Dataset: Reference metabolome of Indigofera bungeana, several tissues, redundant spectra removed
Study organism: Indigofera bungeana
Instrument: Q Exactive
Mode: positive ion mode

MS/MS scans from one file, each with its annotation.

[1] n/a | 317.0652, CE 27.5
strong (>30%): 317.065 [C16H13O7+ (precursor)]
medium (5-30%): 302.042 [C15H10O7+•] 153.018 [C7H5O4+] 165.055 123.044 229.050 [C13H9O4+ (loss of C3H4O3)] 285.040 [C15H9O6+ (loss of CH4O)] 274.047 [C14H10O6+•] 245.044 [C13H9O5+ (loss of C3H4O2)] 257.045 [C14H9O5+ (loss of C2H4O2)]
weak (<5%): 228.042 [C13H8O4+•] 147.044 217.049 [C12H9O4+] 273.039 [C14H9O6+ (loss of C2H4O)] 92.026 [C6H4O+•] 299.095 69.034 246.052 [C13H10O5+•] 289.034 93.034 [C6H5O+] 137.023 [C7H5O3+] 163.039 121.029 [C7H5O2+] 203.033 [C11H7O4+] 201.055 [C12H9O3+] 151.039 [C8H7O3+] 161.060 68.998 [C3HO2+]
ID: C16H12O7, [M+H]+: Isorhamnetin or an isomer (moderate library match). COc1cc(-c2oc3cc(O)cc(O)c3c(=O)c2O)ccc1O Ambiguous: Tamarixetin (COc1ccc(-c2oc3cc(O)cc(O)c3c(=O)c2O)cc1O) fits too.

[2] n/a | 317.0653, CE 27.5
strong (>30%): 317.065 [C16H13O7+ (precursor)] 302.042 [C15H10O7+•] 274.047 [C14H10O6+•]
medium (5-30%): 56.966
weak (<5%): 273.040 [C14H9O6+ (loss of C2H4O)] 312.059 140.143 153.018 [C7H5O4+] 217.049 [C12H9O4+] 203.034 228.042 192.041 165.055 163.039 218.057
ID: The ion is C16H13O7+. Class: Flavonoids.

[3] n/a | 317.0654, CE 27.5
strong (>30%): 317.065 [C16H13O7+ (precursor)]
medium (5-30%): 302.042 [C15H10O7+•] 153.018 [C7H5O4+] 285.039 [C15H9O6+ (loss of CH4O)] 229.049 [C13H9O4+ (loss of C3H4O3)] 274.047 [C14H10O6+•] 257.044 [C14H9O5+ (loss of C2H4O2)]
weak (<5%): 228.042 [C13H8O4+•] 245.045 [C13H9O5+ (loss of C3H4O2)] 92.026 [C6H4O+•] 273.039 [C14H9O6+ (loss of C2H4O)] 246.052 [C13H10O5+•] 217.050 [C12H9O4+] 93.034 [C6H5O+] 121.029 [C7H5O2+] 203.034 [C11H7O4+] 201.055 [C12H9O3+] 107.049 [C7H7O+] 139.039 [C7H7O3+] 151.039 [C8H7O3+] 163.075 126.031 161.060 [C10H9O2+] 231.029 [C12H7O5+ (loss of C4H6O2)] 218.058 133.065 [C9H9O+] 165.019 [C8H5O4+] 65.039 [C5H5+]
ID: The ion is C16H13O7+.

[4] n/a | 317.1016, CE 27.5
strong (>30%): 107.049 [C7H7O+]
medium (5-30%): 153.018 [C7H5O4+] 302.042 211.060 [C10H11O5+] 193.049 [C10H9O4+] 151.039 [C8H7O3+] 285.040
weak (<5%): 229.050 [C13H9O4+ (loss of C4H8O2)] 274.047 257.044 165.055 123.044 299.091 245.045 139.039 121.029 246.052 92.026 217.049 228.041 95.050 163.039 93.034
ID: C17H17O6+; most likely C17H16O6 as [M+H]+. No structure assigned.

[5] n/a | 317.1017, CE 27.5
strong (>30%): 165.055 [C9H9O3+] 123.044 [C7H7O2+]
medium (5-30%): 147.044 [C9H7O2+] 69.034 317.102 [C17H17O6+ (precursor)] 119.049 [C8H7O+] 153.055 [C8H9O3+] 207.066 [C11H11O4+] 139.039 [C7H7O3+] 141.055 161.060 [C10H9O2+]
weak (<5%): 195.065 91.055 [C7H7+] 95.050 [C6H7O+] 179.071 [C10H11O3+] 153.018 177.055 [C10H9O3+] 137.059 [C8H9O2+] 166.058 149.060 [C9H9O2+] 68.998 [C3HO2+]
ID: Level 3: related to the [M+H]+ ion of 3`,4,4`,5,7-Pentahydroxyflavan, Oc1cc(O)c2c(c1)OC(c1ccc(O)c(O)c1)CC2O, with +C2H2 (+26.0157 Da). So [M+H]+ of C17H16O6. Likely change: C2H2 more (two carbons and a double bond). The scaffold is a hypothesis.

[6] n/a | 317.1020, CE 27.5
strong (>30%): 153.055 [C8H9O3+]
medium (5-30%): 138.031 [C7H6O3+•]
weak (<5%): 79.055 69.926 285.077 [C16H13O5+ (loss of CH4O)] 125.060 [C7H9O2+]
ID: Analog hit: Melilitocarpan B | COc1ccc2c(c1O)OCC1c3ccc(O)cc3OC21 | [M+H]+ | delta +30.0106 | +CH2O. So [M+H]+ of C17H16O6. The link is tentative.

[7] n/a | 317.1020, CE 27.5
strong (>30%): 317.102 [C17H17O6+ (precursor)] 137.060 [C8H9O2+] 111.044 [C6H7O2+] 193.050 [C10H9O4+] 133.029 [C8H5O2+] 167.034 [C8H7O4+] 153.055 [C8H9O3+] 165.055 [C9H9O3+] 125.060 [C7H9O2+]
medium (5-30%): 139.039 [C7H7O3+] 91.055 [C7H7+] 65.039 [C5H5+] 119.049 [C8H7O+] 150.068 [C9H10O2+•] 289.107 [C16H17O5+ (loss of CO)] 151.076 [C9H11O2+] 93.034 [C6H5O+] 56.966 122.036 135.044 [C8H7O2+] 197.060 [C13H9O2+] 257.081 [C15H13O4+ (loss of C2H4O2)]
weak (<5%): 177.054 [C10H9O3+] 149.060 [C9H9O2+] 229.087 [C14H13O3+ (loss of C3H4O3)] 140.143 312.061 107.049 [C7H7O+]
ID: C17H17O6+; most likely C17H16O6 as [M+H]+. No structure assigned.

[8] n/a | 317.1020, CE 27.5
strong (>30%): 153.055 [C8H9O3+]
medium (5-30%): 138.031 [C7H6O3+•] 177.055 [C10H9O3+] 317.098
weak (<5%): 79.055 125.060 [C7H9O2+] 110.037 285.075 [C16H13O5+ (loss of CH4O)]
ID: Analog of Melilitocarpan B (COc1ccc2c(c1O)OCC1c3ccc(O)cc3OC21); mass difference +30.0106, +CH2O. That gives C17H16O6 ([M+H]+). The link is tentative.

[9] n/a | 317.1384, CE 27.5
strong (>30%): 107.049 [C7H7O+] 163.075 [C10H11O2+] 178.062 [C10H10O3+•] 148.052 [C9H8O2+•] 135.080 [C9H11O+] 193.086 [C11H13O3+] 133.065 [C9H9O+] 163.039 [C9H7O3+]
medium (5-30%): 137.060 [C8H9O2+] 161.060 [C10H9O2+] 302.042 274.047 167.070 [C9H11O3+] 105.070 [C8H9+] 299.091 273.204 79.055 [C6H7+] 121.065 [C8H9O+] 123.044 [C7H7O2+] 103.055 [C8H7+] 153.018 [C7H5O4+] 147.044 [C9H7O2+] 91.055 [C7H7+] 95.050 [C6H7O+] 93.070 [C7H9+] 259.097 [C15H15O4+ (loss of C3H6O)] 115.054 [C9H7+] 68.998 [C3HO2+]
ID: C18H21O5+; most likely C18H20O5 as [M+H]+. No structure assigned.

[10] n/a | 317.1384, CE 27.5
strong (>30%): 107.050 [C7H7O+] 163.075 [C10H11O2+] 178.062 [C10H10O3+•] 148.052 [C9H8O2+•] 135.081 [C9H11O+] 163.039 [C9H7O3+] 133.065 [C9H9O+] 193.086 [C11H13O3+]
medium (5-30%): 137.060 [C8H9O2+] 161.060 [C10H9O2+] 273.204 121.065 [C8H9O+] 167.070 [C9H11O3+] 105.070 [C8H9+] 103.055 [C8H7+] 122.068 79.055 [C6H7+] 95.050 [C6H7O+] 147.044 [C9H7O2+] 135.044 [C8H7O2+] 123.044 [C7H7O2+] 91.055 [C7H7+] 153.018 [C7H5O4+] 302.042 153.147 152.143 299.091 145.065 [C10H9O+]
ID: The ion is C18H21O5+.

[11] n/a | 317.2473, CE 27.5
strong (>30%): 317.248 [C21H33O2+ (precursor)] 105.070 [C8H9+] 119.086 [C9H11+] 93.070 [C7H9+] 69.071 [C5H9+] 121.065 [C8H9O+] 81.071 [C6H9+]
medium (5-30%): 91.055 [C7H7+] 107.086 [C8H11+] 67.055 [C5H7+] 133.101 [C10H13+] 55.055 [C4H7+] 177.127 [C12H17O+] 135.080 [C9H11O+] 161.133 [C12H17+] 289.253 [C20H33O+ (loss of CO)] 95.086 [C7H11+] 79.055 [C6H7+] 163.112 [C11H15O+] 131.086 [C10H11+] 147.117 [C11H15+] 109.065 [C7H9O+] 145.101 [C11H13+] 83.086 [C6H11+] 117.070 [C9H9+] 135.117 [C10H15+] 121.102 [C9H13+] 159.117 [C12H15+]
ID: The ion is C21H33O2+.

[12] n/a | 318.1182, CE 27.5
strong (>30%): 156.066 [C7H10NO3+] 138.055 [C7H8NO2+] 96.045 [C5H6NO+]
medium (5-30%): 85.029 [C4H5O2+] 69.034 [C4H5O+] 318.119 [C13H20NO8+ (precursor)] 97.029 [C5H5O2+] 127.039 [C6H7O3+]
weak (<5%): 81.034 [C5H5O+] 56.966 86.097 139.039 61.029 114.055 109.029 111.044 87.045 57.034 68.050 73.029 134.997 145.050
ID: The ion is C13H20NO8+.
